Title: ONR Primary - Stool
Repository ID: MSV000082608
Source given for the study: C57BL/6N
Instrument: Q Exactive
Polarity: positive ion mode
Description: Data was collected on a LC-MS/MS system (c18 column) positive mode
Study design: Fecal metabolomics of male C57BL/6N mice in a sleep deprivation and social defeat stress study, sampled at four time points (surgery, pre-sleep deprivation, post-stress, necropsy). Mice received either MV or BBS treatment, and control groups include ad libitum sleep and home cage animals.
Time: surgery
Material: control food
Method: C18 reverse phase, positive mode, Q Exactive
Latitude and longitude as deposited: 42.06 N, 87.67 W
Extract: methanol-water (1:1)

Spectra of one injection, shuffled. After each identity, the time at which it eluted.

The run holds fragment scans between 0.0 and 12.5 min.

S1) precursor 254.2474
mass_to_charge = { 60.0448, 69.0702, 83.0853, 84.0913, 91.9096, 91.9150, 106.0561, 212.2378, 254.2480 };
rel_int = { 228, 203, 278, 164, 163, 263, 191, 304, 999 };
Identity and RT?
Ion formula C16H32NO+; adduct and structure open. (p = 0.96). Elutes at 8.4 min.
Fragment ions: 60.0448 C2H6NO+ | 69.0702 C5H9+ | 83.0853 C6H11+ | 212.2378 C14H30N+ loss of C2H2O | 254.2480 C16H32NO+ (precursor)

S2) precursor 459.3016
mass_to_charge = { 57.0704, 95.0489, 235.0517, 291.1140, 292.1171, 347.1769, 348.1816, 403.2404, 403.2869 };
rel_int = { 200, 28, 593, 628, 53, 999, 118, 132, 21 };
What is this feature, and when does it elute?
Likely formula C28H43O3P ([M+H]+, ion C28H44O3P+). (p = 0.90). Elutes at 9.2 min.
Possible structures for C28H43O3P [M+H]+ (probability): 49% bis(2,4-ditert-butylphenyl) hydrogen phosphite, CC(C)(C)c1ccc(OP(O)Oc2ccc(C(C)(C)C)cc2C(C)(C)C)c(C(C)(C)C)c1 | 3% bis(3,5-ditert-butylphenyl) hydrogen phosphite, CC(C)(C)c1cc(OP(O)Oc2cc(C(C)(C)C)cc(C(C)(C)C)c2)cc(C(C)(C)C)c1 | 3% bis(3,4-ditert-butylphenyl) hydrogen phosphite, CC(C)(C)c1ccc(OP(O)Oc2ccc(C(C)(C)C)c(C(C)(C)C)c2)cc1C(C)(C)C | 45% other
Fragment ions: 57.0704 C4H9+ | 235.0517 C12H12O3P+ | 291.1140 C16H20O3P+ | 347.1769 C20H28O3P+ | 403.2404 C24H36O3P+ loss of C4H8

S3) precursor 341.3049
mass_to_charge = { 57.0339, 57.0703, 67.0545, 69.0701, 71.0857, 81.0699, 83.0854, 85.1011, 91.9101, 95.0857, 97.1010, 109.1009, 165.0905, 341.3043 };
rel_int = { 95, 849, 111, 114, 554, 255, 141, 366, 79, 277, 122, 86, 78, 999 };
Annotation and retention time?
Ion formula C21H41O3+; adduct and structure open. Class: Glycerolipids. (p = 1.00). Elutes at 8.5 min.
Fragment ions: 57.0339 C3H5O+ | 57.0703 C4H9+ | 67.0545 C5H7+ | 69.0701 C5H9+ | 71.0857 C5H11+ | 81.0699 C6H9+ | 83.0854 C6H11+ | 85.1011 C6H13+ | 95.0857 C7H11+ | 97.1010 C7H13+ | 109.1009 C8H13+ | 341.3043 C21H41O3+ (precursor)

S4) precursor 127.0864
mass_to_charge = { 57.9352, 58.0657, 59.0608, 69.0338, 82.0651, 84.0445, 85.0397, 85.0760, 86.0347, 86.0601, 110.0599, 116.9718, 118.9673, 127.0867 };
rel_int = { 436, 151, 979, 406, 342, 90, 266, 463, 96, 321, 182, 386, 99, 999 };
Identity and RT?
Ion formula C6H11N2O+; adduct and structure open. (p = 1.00). Elutes at 9.3 min.
Fragment ions: 58.0657 C3H8N+ loss of C3H3NO | 59.0608 C2H7N2+ loss of C4H4O | 69.0338 C4H5O+ loss of C2H6N2 | 82.0651 C5H8N+ loss of CH3NO | 84.0445 C4H6NO+ loss of C2H5N | 85.0397 C3H5N2O+ loss of C3H6 | 85.0760 C4H9N2+ loss of C2H2O | 86.0601 C4H8NO+ loss of C2H3N | 110.0599 C6H8NO+ loss of NH3 | 127.0867 C6H11N2O+ (precursor)

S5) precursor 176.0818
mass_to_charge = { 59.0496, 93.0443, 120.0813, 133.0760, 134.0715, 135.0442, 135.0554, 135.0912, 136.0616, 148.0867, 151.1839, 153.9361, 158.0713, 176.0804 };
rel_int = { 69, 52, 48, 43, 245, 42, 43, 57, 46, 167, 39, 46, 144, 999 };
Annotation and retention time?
Likely formula C9H9N3O ([M+H]+, ion C9H10N3O+). (p = 0.71). Elutes at 9.3 min.
Fragment ions: 59.0496 C3H7O+ | 93.0443 C5H5N2+ loss of C4H5NO | 120.0813 C8H10N+ loss of CN2O | 133.0760 C8H9N2+ loss of HNCO | 134.0715 C7H8N3+ loss of C2H2O | 135.0554 C7H7N2O+ loss of C2H3N | 148.0867 C8H10N3+ loss of CO | 158.0713 C9H8N3+ loss of H2O | 176.0804 C9H10N3O+ (precursor)
